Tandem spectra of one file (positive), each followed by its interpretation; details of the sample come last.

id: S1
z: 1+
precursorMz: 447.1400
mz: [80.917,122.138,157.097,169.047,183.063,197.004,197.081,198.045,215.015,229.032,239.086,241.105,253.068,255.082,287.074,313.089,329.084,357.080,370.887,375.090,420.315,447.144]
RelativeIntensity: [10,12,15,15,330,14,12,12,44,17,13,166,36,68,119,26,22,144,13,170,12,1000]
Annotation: Not annotated. Eluted at 377 s.

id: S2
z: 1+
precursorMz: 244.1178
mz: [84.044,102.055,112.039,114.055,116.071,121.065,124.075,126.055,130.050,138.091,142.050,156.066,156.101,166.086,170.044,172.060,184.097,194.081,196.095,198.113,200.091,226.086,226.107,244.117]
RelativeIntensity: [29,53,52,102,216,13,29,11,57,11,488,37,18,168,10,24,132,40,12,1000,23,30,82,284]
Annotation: Composition C11H18NO5+; not identified further. Likely class: Carboxylic acids and derivatives. Eluted at 378 s.
Fragment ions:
- 102.055: C4H8NO2+ loss of C7H10O3
- 112.039: C5H6NO2+ loss of C6H12O3
- 114.055: C5H8NO2+ loss of C6H10O3
- 116.071: C5H10NO2+ loss of C6H8O3
- 130.050: C5H8NO3+ loss of C6H10O2
- 142.050: C6H8NO3+ loss of C5H10O2
- 166.086: C9H12NO2+ loss of C2H6O3
- 184.097: C9H14NO3+ loss of C2H4O2
- 194.081: C10H12NO3+ loss of CH6O2
- 198.113: C10H16NO3+ loss of CH2O2
- 226.107: C11H16NO4+ loss of H2O
- 244.117: C11H18NO5+ (precursor)
Candidates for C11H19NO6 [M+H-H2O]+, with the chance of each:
- 19% Leucinopine, CC(C)CC(NC(CCC(=O)O)C(=O)O)C(=O)O
- 81% not listed

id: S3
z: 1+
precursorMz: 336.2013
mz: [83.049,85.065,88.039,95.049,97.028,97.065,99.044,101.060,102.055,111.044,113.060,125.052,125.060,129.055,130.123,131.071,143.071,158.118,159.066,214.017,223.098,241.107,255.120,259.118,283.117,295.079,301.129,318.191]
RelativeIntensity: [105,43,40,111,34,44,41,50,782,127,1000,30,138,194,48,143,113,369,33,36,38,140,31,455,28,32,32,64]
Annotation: Ion formula probably C15H30NO7+. Eluted at 381 s.
Fragment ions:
- 83.049: C5H7O+
- 85.065: C5H9O+
- 88.039: C3H6NO2+
- 95.049: C6H7O+
- 97.065: C6H9O+
- 99.044: C5H7O2+
- 101.060: C5H9O2+
- 102.055: C4H8NO2+
- 111.044: C6H7O2+
- 113.060: C6H9O2+
- 125.060: C7H9O2+
- 129.055: C6H9O3+
- 130.123: C7H16NO+
- 131.071: C6H11O3+
- 143.071: C7H11O3+ loss of C8H19NO4
- 158.118: C8H16NO2+ loss of C7H14O5
- 241.107: C12H17O5+ loss of C3H13NO2
- 259.118: C12H19O6+ loss of C3H11NO
- 318.191: C15H28NO6+ loss of H2O

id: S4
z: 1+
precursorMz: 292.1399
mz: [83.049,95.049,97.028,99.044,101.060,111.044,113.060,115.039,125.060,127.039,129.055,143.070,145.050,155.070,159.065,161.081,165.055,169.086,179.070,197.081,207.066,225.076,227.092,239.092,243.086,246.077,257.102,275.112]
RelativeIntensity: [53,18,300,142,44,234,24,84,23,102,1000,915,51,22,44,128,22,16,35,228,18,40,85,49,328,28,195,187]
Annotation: C12H22NO7+; most likely C12H18O7 as [M+NH4]+. No structure assigned. Eluted at 381 s.
Fragment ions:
- 83.049: C5H7O+
- 97.028: C5H5O2+ loss of C7H17NO5
- 99.044: C5H7O2+ loss of C7H15NO5
- 101.060: C5H9O2+ loss of C7H13NO5
- 111.044: C6H7O2+ loss of C6H15NO5
- 115.039: C5H7O3+ loss of C7H15NO4
- 127.039: C6H7O3+ loss of C6H15NO4
- 129.055: C6H9O3+ loss of C6H13NO4
- 143.070: C7H11O3+ loss of C5H11NO4
- 145.050: C6H9O4+ loss of C6H13NO3
- 159.065: C7H11O4+ loss of C5H11NO3
- 161.081: C7H13O4+ loss of C5H9NO3
- 197.081: C10H13O4+ loss of C2H9NO3
- 227.092: C11H15O5+ loss of CH7NO2
- 239.092: C12H15O5+ loss of 2 H2O + NH3
- 243.086: C11H15O6+ loss of CH7NO
- 257.102: C12H17O6+ loss of H2O + NH3
- 275.112: C12H19O7+ loss of NH3

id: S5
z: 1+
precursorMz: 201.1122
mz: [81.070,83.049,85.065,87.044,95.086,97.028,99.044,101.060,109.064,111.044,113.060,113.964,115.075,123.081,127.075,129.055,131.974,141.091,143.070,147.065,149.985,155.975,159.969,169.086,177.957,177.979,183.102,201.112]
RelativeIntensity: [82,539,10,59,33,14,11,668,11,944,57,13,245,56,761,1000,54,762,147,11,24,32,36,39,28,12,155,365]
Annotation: Composition C10H17O4+; not identified further. Eluted at 383 s.
Fragment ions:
- 81.070: C6H9+ loss of C4H8O4
- 83.049: C5H7O+ loss of C5H10O3
- 87.044: C4H7O2+ loss of C6H10O2
- 101.060: C5H9O2+ loss of C5H8O2
- 111.044: C6H7O2+ loss of C4H10O2
- 113.060: C6H9O2+ loss of C4H8O2
- 115.075: C6H11O2+ loss of C4H6O2
- 123.081: C8H11O+ loss of C2H6O3
- 127.075: C7H11O2+ loss of C3H6O2
- 129.055: C6H9O3+ loss of C4H8O
- 141.091: C8H13O2+ loss of C2H4O2
- 143.070: C7H11O3+ loss of C3H6O
- 183.102: C10H15O3+ loss of H2O
- 201.112: C10H17O4+ (precursor)

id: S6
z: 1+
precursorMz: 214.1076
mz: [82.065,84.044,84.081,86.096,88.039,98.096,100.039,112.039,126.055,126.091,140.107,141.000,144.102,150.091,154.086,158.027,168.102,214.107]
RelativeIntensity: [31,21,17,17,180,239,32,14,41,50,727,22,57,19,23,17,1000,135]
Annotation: C10H16NO4+; most likely C10H15NO4 as [M+H]+. No structure assigned. Likely class: Carboxylic acids and derivatives. Eluted at 383 s.
Fragment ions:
- 88.039: C3H6NO2+ loss of C7H10O2
- 98.096: C6H12N+ loss of C4H4O4
- 126.055: C6H8NO2+ loss of C4H8O2
- 126.091: C7H12NO+ loss of C3H4O3
- 140.107: C8H14NO+ loss of C2H2O3
- 144.102: C7H14NO2+ loss of C3H2O2
- 168.102: C9H14NO2+ loss of CH2O2
- 214.107: C10H16NO4+ (precursor)
Candidates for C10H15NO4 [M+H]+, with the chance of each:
- 34% 2-(2,4-dioxopyrrolidin-1-yl)-4-methylpentanoic acid, CC(C)CC(C(=O)O)N1CC(=O)CC1=O
- 6% 2-(2,5-dihydroxypyrrol-1-yl)-4-methylpentanoic acid, CC(C)CC(C(=O)O)n1c(O)ccc1O
- 60% not listed

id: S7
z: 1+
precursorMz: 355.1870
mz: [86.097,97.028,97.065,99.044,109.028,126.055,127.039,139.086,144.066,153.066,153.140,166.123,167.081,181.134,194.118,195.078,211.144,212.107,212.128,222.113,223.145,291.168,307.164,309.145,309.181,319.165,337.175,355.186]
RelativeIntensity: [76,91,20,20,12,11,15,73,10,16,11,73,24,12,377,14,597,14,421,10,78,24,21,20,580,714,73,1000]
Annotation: C17H27N2O6+; most likely C17H26N2O6 as [M+H]+. No structure assigned. Eluted at 385 s.
Fragment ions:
- 86.097: C5H12N+
- 97.028: C5H5O2+
- 139.086: C7H11N2O+
- 166.123: C10H16NO+ loss of C7H11NO5
- 194.118: C11H16NO2+ loss of C6H11NO4
- 211.144: C11H19N2O2+ loss of C6H8O4
- 212.128: C11H18NO3+ loss of C6H9NO3
- 223.145: C12H19N2O2+ loss of C5H8O4
- 309.181: C16H25N2O4+ loss of CH2O2
- 319.165: C17H23N2O4+ loss of 2 H2O
- 337.175: C17H25N2O5+ loss of H2O
- 355.186: C17H27N2O6+ (precursor)
Candidates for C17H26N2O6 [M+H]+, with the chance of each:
- 27% CC(C)CC1C(=O)N2CCCC2C2(O)OC(C(=O)O)(C(C)C)C(=O)N12
- 73% not listed

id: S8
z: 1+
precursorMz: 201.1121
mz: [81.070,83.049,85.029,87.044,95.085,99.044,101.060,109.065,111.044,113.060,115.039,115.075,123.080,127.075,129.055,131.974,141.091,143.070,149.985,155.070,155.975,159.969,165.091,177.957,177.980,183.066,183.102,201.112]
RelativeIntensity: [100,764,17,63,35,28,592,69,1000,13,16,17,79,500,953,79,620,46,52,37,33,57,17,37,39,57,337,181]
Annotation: Composition C10H17O4+; not identified further. Eluted at 389 s.
Fragment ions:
- 81.070: C6H9+ loss of C4H8O4
- 83.049: C5H7O+ loss of C5H10O3
- 87.044: C4H7O2+ loss of C6H10O2
- 101.060: C5H9O2+ loss of C5H8O2
- 109.065: C7H9O+ loss of C3H8O3
- 111.044: C6H7O2+ loss of C4H10O2
- 123.080: C8H11O+ loss of C2H6O3
- 127.075: C7H11O2+ loss of C3H6O2
- 129.055: C6H9O3+ loss of C4H8O
- 141.091: C8H13O2+ loss of C2H4O2
- 143.070: C7H11O3+ loss of C3H6O
- 183.102: C10H15O3+ loss of H2O
- 201.112: C10H17O4+ (precursor)

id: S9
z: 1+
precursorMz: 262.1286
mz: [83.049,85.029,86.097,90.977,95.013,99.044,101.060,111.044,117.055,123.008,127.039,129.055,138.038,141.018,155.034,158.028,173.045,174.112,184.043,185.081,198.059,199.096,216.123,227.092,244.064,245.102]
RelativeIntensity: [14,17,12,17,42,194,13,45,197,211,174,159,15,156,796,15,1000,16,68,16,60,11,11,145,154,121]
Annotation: C11H20NO6+; most likely C11H16O6 as [M+NH4]+. No structure assigned. Eluted at 390 s.
Fragment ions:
- 95.013: C5H3O2+ loss of C6H17NO4
- 99.044: C5H7O2+ loss of C6H13NO4
- 111.044: C6H7O2+ loss of C5H13NO4
- 117.055: C5H9O3+ loss of C6H11NO3
- 127.039: C6H7O3+ loss of C5H13NO3
- 129.055: C6H9O3+ loss of C5H11NO3
- 141.018: C6H5O4+ loss of C5H15NO2
- 173.045: C7H9O5+ loss of C4H11NO
- 227.092: C11H15O5+ loss of H2O + NH3
- 245.102: C11H17O6+ loss of NH3

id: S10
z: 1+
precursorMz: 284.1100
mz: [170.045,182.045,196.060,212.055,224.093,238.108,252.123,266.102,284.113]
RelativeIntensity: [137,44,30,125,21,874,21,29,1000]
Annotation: No annotation. Eluted at 390 s.

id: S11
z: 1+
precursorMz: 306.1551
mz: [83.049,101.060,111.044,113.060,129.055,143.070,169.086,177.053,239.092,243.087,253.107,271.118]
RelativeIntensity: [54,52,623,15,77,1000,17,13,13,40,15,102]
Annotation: Composition C13H24NO7+; not identified further. Eluted at 394 s.
Fragment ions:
- 83.049: C5H7O+
- 101.060: C5H9O2+
- 111.044: C6H7O2+ loss of C7H17NO5
- 129.055: C6H9O3+ loss of C7H15NO4
- 143.070: C7H11O3+ loss of C6H13NO4
- 271.118: C13H19O6+ loss of H2O + NH3

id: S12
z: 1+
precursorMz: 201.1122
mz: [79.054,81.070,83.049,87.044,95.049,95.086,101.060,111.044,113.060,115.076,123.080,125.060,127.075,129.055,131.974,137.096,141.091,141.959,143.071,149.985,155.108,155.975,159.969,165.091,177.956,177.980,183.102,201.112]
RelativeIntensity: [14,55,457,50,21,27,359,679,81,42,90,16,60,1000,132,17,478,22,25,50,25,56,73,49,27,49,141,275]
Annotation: Composition C10H17O4+; not identified further. Eluted at 395 s.
Fragment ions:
- 81.070: C6H9+ loss of C4H8O4
- 83.049: C5H7O+ loss of C5H10O3
- 87.044: C4H7O2+ loss of C6H10O2
- 101.060: C5H9O2+ loss of C5H8O2
- 111.044: C6H7O2+ loss of C4H10O2
- 113.060: C6H9O2+ loss of C4H8O2
- 115.076: C6H11O2+ loss of C4H6O2
- 123.080: C8H11O+ loss of C2H6O3
- 127.075: C7H11O2+ loss of C3H6O2
- 129.055: C6H9O3+ loss of C4H8O
- 141.091: C8H13O2+ loss of C2H4O2
- 165.091: C10H13O2+ loss of 2 H2O
- 183.102: C10H15O3+ loss of H2O
- 201.112: C10H17O4+ (precursor)

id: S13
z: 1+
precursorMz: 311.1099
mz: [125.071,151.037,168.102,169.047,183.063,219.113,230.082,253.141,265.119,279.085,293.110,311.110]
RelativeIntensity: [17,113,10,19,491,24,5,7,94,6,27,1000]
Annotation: C13H20NaO7+; most likely C13H20O7 as [M+Na]+. No structure assigned. Eluted at 395 s.
Fragment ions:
- 151.037: C6H8NaO3+ loss of C7H12O4
- 183.063: C7H12NaO4+ loss of C6H8O3
- 311.110: C13H20NaO7+ (precursor)
Candidates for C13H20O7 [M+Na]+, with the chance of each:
- 10% O=C(O)CCCCCC(=O)OC(=O)CCCCC(=O)O (in silico)
- 90% not listed

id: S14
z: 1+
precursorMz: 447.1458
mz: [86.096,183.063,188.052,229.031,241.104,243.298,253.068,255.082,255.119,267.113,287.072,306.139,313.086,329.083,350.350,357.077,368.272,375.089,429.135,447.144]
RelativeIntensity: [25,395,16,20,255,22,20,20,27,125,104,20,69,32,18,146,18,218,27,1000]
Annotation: Unknown. Eluted at 397 s.

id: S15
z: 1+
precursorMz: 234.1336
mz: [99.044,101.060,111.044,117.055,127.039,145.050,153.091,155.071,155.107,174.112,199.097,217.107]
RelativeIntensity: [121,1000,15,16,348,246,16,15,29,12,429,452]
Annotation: Composition C10H20NO5+; not identified further. Eluted at 397 s.
Fragment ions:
- 99.044: C5H7O2+ loss of C5H13NO3
- 101.060: C5H9O2+ loss of C5H11NO3
- 127.039: C6H7O3+ loss of C4H13NO2
- 145.050: C6H9O4+ loss of C4H11NO
- 199.097: C10H15O4+ loss of H2O + NH3
- 217.107: C10H17O5+ loss of NH3

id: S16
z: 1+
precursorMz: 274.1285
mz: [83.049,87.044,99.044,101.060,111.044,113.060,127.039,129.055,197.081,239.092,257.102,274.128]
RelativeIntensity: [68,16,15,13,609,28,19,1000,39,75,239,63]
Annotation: Composition C12H20NO6+; not identified further. Eluted at 397 s.
Fragment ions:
- 83.049: C5H7O+ loss of C7H13NO5
- 111.044: C6H7O2+ loss of C6H13NO4
- 129.055: C6H9O3+ loss of C6H11NO3
- 239.092: C12H15O5+ loss of H2O + NH3
- 257.102: C12H17O6+ loss of NH3
- 274.128: C12H20NO6+ (precursor)

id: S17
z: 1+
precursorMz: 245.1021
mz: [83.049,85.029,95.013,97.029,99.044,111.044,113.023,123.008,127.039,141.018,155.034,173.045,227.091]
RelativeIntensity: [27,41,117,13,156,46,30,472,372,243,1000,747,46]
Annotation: C11H17O6+; most likely C11H16O6 as [M+H]+. No structure assigned. Eluted at 399 s.
Fragment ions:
- 85.029: C4H5O2+ loss of C7H12O4
- 95.013: C5H3O2+ loss of C6H14O4
- 99.044: C5H7O2+ loss of C6H10O4
- 111.044: C6H7O2+ loss of C5H10O4
- 127.039: C6H7O3+ loss of C5H10O3
- 141.018: C6H5O4+ loss of C5H12O2
- 155.034: C7H7O4+ loss of C4H10O2
- 173.045: C7H9O5+ loss of C4H8O
- 227.091: C11H15O5+ loss of H2O

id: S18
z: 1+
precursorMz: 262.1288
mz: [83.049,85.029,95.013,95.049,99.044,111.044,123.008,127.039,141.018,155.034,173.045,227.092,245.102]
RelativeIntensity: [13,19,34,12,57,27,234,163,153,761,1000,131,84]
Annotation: C11H20NO6+; most likely C11H16O6 as [M+NH4]+. No structure assigned. Eluted at 401 s.
Fragment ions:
- 99.044: C5H7O2+ loss of C6H13NO4
- 127.039: C6H7O3+ loss of C5H13NO3
- 141.018: C6H5O4+ loss of C5H15NO2
- 173.045: C7H9O5+ loss of C4H11NO
- 227.092: C11H15O5+ loss of H2O + NH3
- 245.102: C11H17O6+ loss of NH3

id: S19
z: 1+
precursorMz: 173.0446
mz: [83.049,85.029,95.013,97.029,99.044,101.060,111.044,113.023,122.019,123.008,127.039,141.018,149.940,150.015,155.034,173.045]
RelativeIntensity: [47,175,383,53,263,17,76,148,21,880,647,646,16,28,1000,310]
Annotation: Composition C7H9O5+; not identified further. Eluted at 402 s.
Fragment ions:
- 83.049: C5H7O+ loss of C2H2O4
- 85.029: C4H5O2+ loss of C3H4O3
- 95.013: C5H3O2+ loss of C2H6O3
- 97.029: C5H5O2+ loss of C2H4O3
- 99.044: C5H7O2+ loss of C2H2O3
- 111.044: C6H7O2+ loss of CH2O3
- 113.023: C5H5O3+ loss of C2H4O2
- 127.039: C6H7O3+ loss of CH2O2
- 141.018: C6H5O4+ loss of CH4O
- 155.034: C7H7O4+ loss of H2O
- 173.045: C7H9O5+ (precursor)

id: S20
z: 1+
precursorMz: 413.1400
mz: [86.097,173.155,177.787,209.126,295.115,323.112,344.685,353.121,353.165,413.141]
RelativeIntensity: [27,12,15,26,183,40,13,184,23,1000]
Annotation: No confident match or formula. Eluted at 403 s.

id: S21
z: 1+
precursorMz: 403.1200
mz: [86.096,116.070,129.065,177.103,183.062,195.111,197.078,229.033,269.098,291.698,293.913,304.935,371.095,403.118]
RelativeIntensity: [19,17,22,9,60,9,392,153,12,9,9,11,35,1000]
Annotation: Not annotated. Eluted at 403 s.

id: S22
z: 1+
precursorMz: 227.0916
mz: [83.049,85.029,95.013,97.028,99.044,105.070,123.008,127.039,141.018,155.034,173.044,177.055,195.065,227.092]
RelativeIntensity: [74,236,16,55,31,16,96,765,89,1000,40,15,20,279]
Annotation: Composition C11H15O5+; not identified further. Eluted at 405 s.
Fragment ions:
- 83.049: C5H7O+ loss of C6H8O4
- 85.029: C4H5O2+ loss of C7H10O3
- 97.028: C5H5O2+ loss of C6H10O3
- 127.039: C6H7O3+ loss of C5H8O2
- 141.018: C6H5O4+ loss of C5H10O
- 155.034: C7H7O4+ loss of C4H8O
- 227.092: C11H15O5+ (precursor)

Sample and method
Species: Serratia plymuthica
MS platform: Q-Exactive
Preparation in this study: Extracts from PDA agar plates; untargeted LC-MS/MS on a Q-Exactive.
Run details: treatment: monoculture; medium: PDA agar
Study: Fusarium - Serratia Interaction
Accession: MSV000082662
